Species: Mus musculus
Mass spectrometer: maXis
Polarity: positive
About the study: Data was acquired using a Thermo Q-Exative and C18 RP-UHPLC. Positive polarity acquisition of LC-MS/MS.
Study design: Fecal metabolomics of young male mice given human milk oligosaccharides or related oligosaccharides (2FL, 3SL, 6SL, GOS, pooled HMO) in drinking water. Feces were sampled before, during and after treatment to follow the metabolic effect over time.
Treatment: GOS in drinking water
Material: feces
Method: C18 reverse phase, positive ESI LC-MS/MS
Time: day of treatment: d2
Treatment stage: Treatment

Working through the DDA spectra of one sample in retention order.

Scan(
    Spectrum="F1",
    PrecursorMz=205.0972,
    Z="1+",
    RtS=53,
    msms={118.065: (100, "C8H8N+ (piece *c1c[nH]c2ccccc12)"), 146.060: (60, "C9H8NO+ (loss of C2H5NO)"), 143.073: (47, "C10H9N+•"), 144.080: 34, 130.065: (29, "C9H8N+ indolylmethyl (quinolinium)"), 132.080: (28, "C9H10N+ (piece *Cc1c[nH]c2ccccc12)"), 115.054: (26, "C9H7+ (loss of C2H6N2O2)"), 142.065: (25, "C10H8N+ (loss of CH5NO2)"), 117.058: (22, "C8H7N+•"), 170.060: (16, "C11H8NO+ (loss of H2O + NH3)"), 91.055: (15, "C7H7+"), 107.049: 10, 119.068: 9, 159.092: (8, "C10H11N2+ tryptophan immonium"), 188.070: 7, 147.062: 6, 145.083: 5, 133.083: 5, 105.070: (4, "C8H9+"), 116.059: 4}
)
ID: [M+H]+ of Tryptophan (C11H12N2O2); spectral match. NC(Cc1c[nH]c2ccccc12)C(=O)O

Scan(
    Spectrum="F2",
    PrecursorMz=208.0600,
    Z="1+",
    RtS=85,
    msms={162.055: (100, "C9H8NO2+ (loss of CH2O2)"), 144.044: (37, "C9H6NO+ (loss of CH2O2 + H2O)"), 116.051: 24, 134.060: (19, "C8H8NO+ (loss of C2H2O3)"), 163.058: 12, 145.048: 8, 174.983: 6, 148.042: 6, 106.065: (6, "C7H8N+"), 89.039: (5, "C7H5+"), 107.049: (5, "C7H7O+"), 117.054: 5, 167.031: 4}
)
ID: C10H10NO4+; most likely C10H9NO4 as [M+H]+. No structure assigned. Confidence 0.97.
Chance of each structure for C10H9NO4 [M+H]+: 2-(7-hydroxy-2-oxo-1,3-dihydroindol-3-yl)acetic acid, O=C(O)CC1C(=O)Nc2c(O)cccc21, p=14% | 2-(6-hydroxy-2-oxo-1,3-dihydroindol-3-yl)acetic acid, O=C(O)CC1C(=O)Nc2cc(O)ccc21, p=5% | 2-(5-hydroxy-2-oxo-1,3-dihydroindol-3-yl)acetic acid, O=C(O)CC1C(=O)Nc2ccc(O)cc21 (in silico), p=3% | not listed, p=78%

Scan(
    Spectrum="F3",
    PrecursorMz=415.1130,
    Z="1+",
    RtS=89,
    msms={162.055: (100, "C9H8NO2+"), 208.060: (71, "C10H10NO4+"), 163.057: 15, 209.063: 10}
)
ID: The ion is C20H19N2O8+. Confidence 0.98.

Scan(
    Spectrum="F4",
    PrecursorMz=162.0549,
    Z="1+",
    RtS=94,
    msms={116.050: (100, "C8H6N+ (loss of CH2O2)"), 144.044: (64, "C9H6NO+ (loss of H2O)"), 89.039: (41, "C7H5+ (loss of C2H3NO2)"), 117.055: 34, 162.054: (34, "C9H8NO2+ precursor"), 134.059: (25, "C8H8NO+ (loss of CO)"), 146.059: 15, 143.036: (15, "C9H5NO+•"), 148.006: 15, 128.025: 15, 107.050: 12, 119.019: 12, 115.042: (10, "C8H5N+•"), 148.038: 10, 116.024: 8, 145.048: 8, 110.012: 8, 101.007: 8, 117.033: (7, "C8H5O+ (loss of CH3NO)"), 90.043: 7, 92.050: 7, 106.065: (7, "C7H8N+ (loss of C2O2)")}
)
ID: C9H8NO2+; most likely C9H7NO2 as [M+H]+. No structure assigned. Likely class: Quinolines and derivatives. Confidence 0.95.
Chance of each structure for C9H7NO2 [M+H]+: 2,8-Quinolinediol, O=c1ccc2cccc(O)c2[nH]1, p=6% | quinoline-2,6-diol, Oc1ccc2nc(O)ccc2c1, p=4% | Quinoline-4,8-diol, Oc1ccnc2c(O)cccc12, p=4% | not listed, p=86%

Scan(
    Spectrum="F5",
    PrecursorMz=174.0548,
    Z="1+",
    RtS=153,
    msms={128.049: (100, "C9H6N+ (loss of CH2O2)"), 132.044: (44, "C8H6NO+ (loss of C2H2O)"), 146.061: (35, "C9H8NO+ (loss of CO)"), 104.051: 14, 118.064: 13, 91.054: (13, "C7H7+ (loss of C3HNO2)"), 129.055: 9, 133.047: 7, 77.039: (6, "C6H5+ (loss of C4H3NO2)"), 161.046: 6, 156.964: 5, 130.066: 5, 105.054: 5, 138.948: 4}
)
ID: The ion is C10H8NO2+. Likely class: Indoles and derivatives. Confidence 1.00.
Chance of each structure for C10H9NO3 [M+H-H2O]+: (2-oxo-2,3-dihydro-1H-indol-3-yl)acetic acid, O=C(O)CC1C(O)=Nc2ccccc21, p=30% | not listed, p=70%

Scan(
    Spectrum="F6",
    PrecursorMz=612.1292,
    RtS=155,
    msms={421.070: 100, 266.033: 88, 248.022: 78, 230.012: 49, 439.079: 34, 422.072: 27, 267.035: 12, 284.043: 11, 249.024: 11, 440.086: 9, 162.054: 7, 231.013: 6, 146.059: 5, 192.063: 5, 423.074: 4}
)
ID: No confident match or formula.

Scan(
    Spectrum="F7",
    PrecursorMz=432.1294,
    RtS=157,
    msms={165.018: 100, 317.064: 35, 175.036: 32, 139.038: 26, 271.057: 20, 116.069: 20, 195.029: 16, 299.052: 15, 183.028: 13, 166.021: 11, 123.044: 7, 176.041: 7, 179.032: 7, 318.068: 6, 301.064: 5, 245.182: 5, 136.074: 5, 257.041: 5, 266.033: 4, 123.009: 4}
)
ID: No annotation.

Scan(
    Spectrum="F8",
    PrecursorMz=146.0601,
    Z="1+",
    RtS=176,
    msms={128.050: (100, "C9H6N+ (loss of H2O)"), 146.059: (27, "C9H8NO+ precursor"), 129.050: 22, 91.054: (22, "C7H7+ (loss of C2HNO)"), 119.048: 13, 107.051: 12, 106.032: 9, 84.082: 8, 102.044: 8, 101.038: (7, "C8H5+ (loss of CH3NO)"), 120.049: 6, 96.048: 6, 130.053: 6, 105.037: 6, 90.033: (5, "C6H4N+ (loss of C3H4O)"), 104.057: 5, 94.047: 5, 105.072: 5, 127.039: 5, 56.068: 5, 105.019: 5, 105.000: 5}
)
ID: The ion is C9H8NO+. Confidence 1.00.

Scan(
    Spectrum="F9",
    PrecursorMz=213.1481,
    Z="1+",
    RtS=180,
    msms={135.117: (100, "C10H15+ (loss of C2H6O3)"), 107.085: (48, "C8H11+"), 93.071: (41, "C7H9+"), 133.100: (19, "C10H13+ (loss of C2H8O3)"), 91.056: 16, 136.120: 14, 105.069: (13, "C8H9+"), 77.040: 12, 108.088: 10, 97.064: (10, "C6H9O+"), 83.049: (7, "C5H7O+"), 151.111: (6, "C10H15O+ (loss of C2H6O2)"), 107.049: (5, "C7H7O+"), 79.056: 5, 131.086: (5, "C10H11+ (loss of C2H10O3)"), 121.065: 5, 52.988: 5, 149.131: 5, 92.059: 5, 125.058: 4, 109.064: (4, "C7H9O+"), 121.099: 4}
)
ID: The ion is C12H21O3+. Confidence 1.00.
Chance of each structure for C12H20O3 [M+H]+: Dihydrojasmonic Acid, CCCCCC1C(=O)CCC1CC(=O)O, p=19% | not listed, p=81%

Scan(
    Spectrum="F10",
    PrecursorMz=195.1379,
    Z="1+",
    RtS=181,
    msms={135.117: (100, "C10H15+ (loss of C2H4O2)"), 93.070: (47, "C7H9+"), 105.070: (34, "C8H9+ (loss of C4H10O2)"), 136.120: 20, 91.055: (20, "C7H7+"), 107.085: (17, "C8H11+ (loss of C4H8O2)"), 174.985: 15, 133.103: 15, 131.085: (15, "C10H11+ (loss of C2H8O2)"), 123.037: 14, 92.058: 14, 77.041: 13, 79.053: 13, 105.032: (12, "C7H5O+ (loss of C5H14O)"), 94.076: 12, 81.069: 12, 120.954: 11, 119.014: 11, 123.065: 11, 97.066: 10, 107.066: 9, 108.051: 9}
)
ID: The ion is C12H19O2+. Confidence 1.00.
Chance of each structure for C12H18O2 [M+H]+: C=C(C)C1CC=C(C)C(OC(C)=O)C1, p=27% | Myrtenyl acetate, CC(=O)OCC1=CCC2CC1C2(C)C, p=11% | p-Mentha-1(7),5-dien-2-ol acetate, C=C1C=CC(C(C)C)CC1OC(C)=O, p=5% | 2-[(4Z)-4-pentylidenecyclopent-2-en-1-yl]acetic acid, CCCCC=C1C=CC(CC(=O)O)C1, p=3% | not listed, p=54%

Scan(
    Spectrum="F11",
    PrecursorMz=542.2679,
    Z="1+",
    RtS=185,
    msms={265.151: 100, 187.143: (73, "C9H19N2O2+"), 295.163: 72, 279.167: 66, 313.173: 55, 458.224: (54, "C21H34N2O9+•"), 218.102: (52, "C9H16NO5+"), 107.049: (36, "C7H7O+"), 200.091: (36, "C9H14NO4+"), 152.069: 35, 279.132: (33, "C14H19N2O4+"), 323.160: (32, "C16H23N2O5+"), 251.136: 31, 221.128: (30, "C12H17N2O2+"), 211.142: 28, 236.113: (28, "C9H18NO6+"), 191.068: (27, "C9H9N3O2+•"), 269.149: (25, "C13H21N2O4+"), 331.186: (24, "C15H27N2O6+"), 253.151: 23, 184.058: 23, 267.169: (20, "C14H23N2O3+")}
)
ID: C25H40N3O10+; most likely C25H39N3O10 as [M+H]+. No structure assigned. Confidence 0.92.
Chance of each structure for C25H39N3O10 [M+H]+: CC(C)CC(NC(=O)C(NCC(=O)C(O)C(O)C(O)CO)C(C)O)C(=O)NC(Cc1ccccc1)C(=O)O (in silico), p=18% | CCC(C)C(NC(=O)C(NCC(=O)C(O)C(O)C(O)CO)C(C)O)C(=O)NC(Cc1ccccc1)C(=O)O (in silico), p=3% | not listed, p=79%

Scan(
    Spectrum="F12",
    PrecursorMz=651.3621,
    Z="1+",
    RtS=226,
    msms={359.197: (100, "C20H27N2O4+"), 341.186: (78, "C20H25N2O3+"), 264.123: (73, "C14H18NO4+"), 387.192: (65, "C21H27N2O5+"), 311.176: (64, "C19H23N2O2+"), 369.181: (52, "C21H25N2O4+"), 339.171: (46, "C20H23N2O3+"), 377.207: (39, "C20H29N2O5+"), 282.133: (39, "C14H20NO5+"), 482.265: (33, "C29H38O6+•"), 452.255: (29, "C28H36O5+•"), 212.128: (27, "C11H18NO3+"), 229.154: (27, "C11H21N2O3+"), 360.200: 25, 500.276: (25, "C27H38N3O6+"), 405.202: (24, "C21H29N2O6+"), 597.329: (19, "C32H45N4O7+ (loss of 3 H2O)"), 261.159: (18, "C15H21N2O2+"), 116.071: (17, "C5H10NO2+"), 342.189: 16, 233.165: (16, "C14H21N2O+"), 312.178: 16}
)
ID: C32H51N4O10+; most likely C32H50N4O10 as [M+H]+. No structure assigned. Confidence 0.94.
Chance of each structure for C32H50N4O10 [M+H]+: CC(C)CC(NC(=O)C(Cc1ccccc1)NCC(=O)C(O)C(O)C(O)CO)C(=O)NC(CC(C)C)C(=O)N1CCCC1C(=O)O (in silico), p=18% | not listed, p=82%

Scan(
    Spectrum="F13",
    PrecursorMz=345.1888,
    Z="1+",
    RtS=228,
    msms={273.167: (100, "C12H26NaO5+ (loss of C3H4O2)"), 345.189: (63, "C15H30NaO7+ precursor"), 274.171: 11}
)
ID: C15H30NaO7+; most likely C15H30O7 as [M+Na]+. No structure assigned. Confidence 0.98.
Chance of each structure for C15H30O7 [M+Na]+: CC(O)COC(C)COC(C)COC(C)COCCC(=O)O, p=22% | CC(O)COC(C)COC(C)COC(C)COC(C)C(=O)O (in silico), p=12% | CCCCOCCOCCOCCOCCOCCC(=O)O, p=7% | not listed, p=59%

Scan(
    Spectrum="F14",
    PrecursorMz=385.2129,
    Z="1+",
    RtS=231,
    msms={220.133: (100, "C13H18NO2+"), 149.060: (46, "C9H9O2+"), 237.160: (40, "C13H21N2O2+"), 121.065: (29, "C8H9O+"), 221.136: 17, 107.050: (8, "C7H7O+"), 238.161: 5, 150.063: 5}
)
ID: The ion is C22H29N2O4+. Confidence 0.99.

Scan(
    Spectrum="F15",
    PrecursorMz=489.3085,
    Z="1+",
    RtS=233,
    msms={233.165: (100, "C14H21N2O+"), 120.081: (60, "C8H10N+"), 261.159: (45, "C15H21N2O2+"), 116.071: (24, "C5H10NO2+"), 86.097: (17, "C5H12N+"), 229.154: (14, "C11H21N2O3+"), 234.167: 12, 262.162: 7, 121.084: 6, 165.018: (5, "C8H5O4+")}
)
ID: The ion is C26H41N4O5+. Confidence 1.00.

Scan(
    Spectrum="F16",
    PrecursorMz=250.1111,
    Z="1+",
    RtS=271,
    msms={182.049: (100, "C6H8N5S+ (loss of C5H8)"), 134.046: (50, "C5H4N5+"), 165.023: (33, "C6H5N4S+ (loss of C5H11N)"), 107.035: (16, "C4H3N4+"), 183.050: 12, 194.048: (8, "C7H8N5S+ (loss of C4H8)"), 167.026: 7, 149.100: 7, 152.055: 7, 91.053: 6, 113.032: 5, 135.053: 5, 158.091: 5, 195.048: 5, 143.096: 5, 232.131: 5, 250.113: (5, "C11H16N5S+ precursor"), 79.052: 5, 105.073: (5, "C5H13S+"), 163.022: 5, 95.085: (5, "C7H11+"), 168.025: 5}
)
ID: C11H16N5S+; most likely C11H15N5S as [M+H]+. No structure assigned. Confidence 0.91.
Chance of each structure for C11H15N5S [M+H]+: N-(3-methylbut-2-enyl)-2-methylsulfanyl-7H-purin-6-amine, CSc1nc(NCC=C(C)C)c2[nH]cnc2n1, p=33% | not listed, p=67%

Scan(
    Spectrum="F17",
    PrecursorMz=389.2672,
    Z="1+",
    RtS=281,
    msms={353.246: (100, "C24H33O2+ (loss of 2 H2O)"), 145.100: 62, 371.258: (56, "C24H35O3+ (loss of H2O)"), 335.235: (56, "C24H31O+ (loss of 3 H2O)"), 371.212: 51, 199.148: (38, "C15H19+"), 159.116: (38, "C12H15+"), 229.159: (36, "C16H21O+"), 354.249: 36, 133.099: 35, 121.100: 34, 355.260: 32, 107.086: (32, "C8H11+"), 187.148: (32, "C14H19+"), 227.143: (32, "C16H19O+"), 197.132: (31, "C15H17+"), 169.100: (30, "C13H13+"), 211.147: (29, "C16H19+"), 351.162: 29, 157.101: (28, "C12H13+"), 119.085: (27, "C9H11+"), 317.226: (26, "C24H29+ (loss of H8O4)")}
)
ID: The ion is C24H37O4+. Confidence 0.98.
Chance of each structure: 3,12-Diketocholanic acid, CC(CCC(=O)O)C1CCC2C3CCC4CC(=O)CCC4(C)C3CC(=O)C12C as [M+H]+, p=11% | CC(CCC(=O)O)C1CCC2C3C(O)C(O)C4CC(O)CCC4(C)C3CC(O)C12C as [M+H-2H2O]+, p=6% | 7-Ketodeoxycholic acid, CC(CCC(=O)O)C1CCC2C3C(=O)CC4CC(O)CCC4(C)C3CC(O)C12C as [M+H-H2O]+, p=4% | not listed, p=79%

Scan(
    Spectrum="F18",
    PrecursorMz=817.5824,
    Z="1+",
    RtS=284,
    msms={373.274: (100, "C24H37O3+"), 355.263: (40, "C24H35O2+"), 374.276: 29, 356.266: 9, 247.168: (6, "C16H23O2+"), 261.184: (6, "C17H25O2+"), 375.278: 5}
)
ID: The ion is C48H81O10+. Confidence 1.00.
Chance of each structure for C24H40O5 [2M+H]+: cholic acid, CC(CCC(=O)O)C1CCC2C3C(O)CC4CC(O)CCC4(C)C3CC(O)C12C, p=30% | not listed, p=70%

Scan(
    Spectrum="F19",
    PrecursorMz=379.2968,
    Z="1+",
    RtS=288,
    msms={379.296: (100, "C22H39N2O3+ precursor"), 362.269: (44, "C22H36NO3+ (loss of NH3)"), 344.259: (41, "C22H34NO2+ (loss of H2O + NH3)"), 95.086: (27, "C7H11+"), 361.287: (25, "C22H37N2O2+ (loss of H2O)"), 194.117: (23, "C11H16NO2+"), 119.086: (19, "C9H11+"), 245.191: (17, "C17H25O+"), 135.080: (17, "C9H11O+"), 133.102: 17, 97.067: 16, 171.116: (14, "C13H15+"), 255.174: 13, 161.098: 13, 263.203: 13, 109.101: (12, "C8H13+"), 161.131: 11, 363.272: 11, 147.081: (11, "C10H11O+"), 113.059: (10, "C6H9O2+"), 93.070: (10, "C7H9+"), 203.181: 10}
)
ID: The ion is C22H39N2O3+. Confidence 0.98.

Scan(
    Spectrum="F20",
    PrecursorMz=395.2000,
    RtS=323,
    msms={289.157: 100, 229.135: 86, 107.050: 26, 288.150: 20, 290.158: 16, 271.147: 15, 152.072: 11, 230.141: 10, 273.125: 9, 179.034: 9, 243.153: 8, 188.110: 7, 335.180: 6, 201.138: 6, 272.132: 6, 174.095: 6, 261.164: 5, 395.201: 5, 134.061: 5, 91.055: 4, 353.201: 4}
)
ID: Unknown.

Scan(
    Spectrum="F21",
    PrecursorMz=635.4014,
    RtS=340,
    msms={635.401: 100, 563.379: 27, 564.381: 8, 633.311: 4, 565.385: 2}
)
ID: Unknown.

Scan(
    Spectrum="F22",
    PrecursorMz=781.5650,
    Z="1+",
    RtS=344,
    msms={373.275: (100, "C24H37O3+"), 355.265: (96, "C24H35O2+"), 309.259: (62, "C23H33+"), 391.285: (33, "C24H39O4+"), 337.253: (25, "C24H33O+"), 374.278: 24, 356.267: 22, 310.262: 17, 392.287: 12, 145.102: (6, "C11H13+"), 338.256: 6, 215.180: (5, "C16H23+"), 327.268: (4, "C23H35O+")}
)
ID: The ion is C48H77O8+. Confidence 1.00.

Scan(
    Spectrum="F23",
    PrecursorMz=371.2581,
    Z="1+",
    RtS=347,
    msms={147.117: (100, "C11H15+"), 145.101: (65, "C11H13+"), 199.146: 49, 325.253: (39, "C23H33O+ (loss of CH2O2)"), 213.162: 37, 353.200: 31, 326.256: 25, 307.243: (23, "C23H31+ (loss of CH2O2 + H2O)"), 133.100: (23, "C10H13+"), 197.132: (22, "C15H17+"), 211.149: (21, "C16H19+"), 159.117: (21, "C12H15+"), 161.133: (19, "C12H17+"), 105.071: (18, "C8H9+"), 143.083: 17, 107.086: (17, "C8H11+"), 171.116: (15, "C13H15+"), 353.247: (15, "C24H33O2+ (loss of H2O)"), 105.033: (14, "C7H5O+"), 309.255: 14, 157.101: (14, "C12H13+"), 185.131: (14, "C14H17+")}
)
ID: The ion is C24H35O3+. Confidence 1.00.
Chance of each structure for C24H34O3 [M+H]+: CC(CCC(=O)O)C1CCC2C3C=CC4C=CCCC4(C)C3CC(=O)C12C (in silico), p=10% | 3-Oxo-5beta-chola-8(14),11-dien-24-oic Acid, CC(CCC(=O)O)C1CCC2=C3CCC4CC(=O)CCC4(C)C3C=CC21C, p=4% | not listed, p=86%

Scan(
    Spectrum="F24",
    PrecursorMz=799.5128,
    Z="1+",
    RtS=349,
    msms={411.251: 100, 413.265: (49, "C24H38NaO4+"), 412.254: 25, 414.269: 6, 409.219: 4}
)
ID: The ion is C48H72NaO8+. Likely class: Steroids and steroid derivatives. Confidence 1.00.

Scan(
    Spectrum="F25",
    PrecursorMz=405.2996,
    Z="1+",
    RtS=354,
    msms={159.117: (100, "C12H15+"), 369.278: (65, "C25H37O2+ (loss of 2 H2O)"), 147.116: (48, "C11H15+"), 199.148: (43, "C15H19+"), 133.100: (43, "C10H13+"), 105.069: 41, 161.133: (40, "C12H17+"), 175.148: (38, "C13H19+"), 213.163: (36, "C16H21+"), 227.179: (35, "C17H23+"), 145.100: 34, 173.130: 32, 109.102: (32, "C8H13+"), 131.084: 29, 119.084: 29, 107.086: (27, "C8H11+"), 355.262: (27, "C24H35O2+ (loss of CH6O2)"), 211.149: 26, 282.029: 25, 264.014: 25, 157.102: (25, "C12H13+"), 370.279: 25}
)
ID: The ion is C25H41O4+. Confidence 1.00.
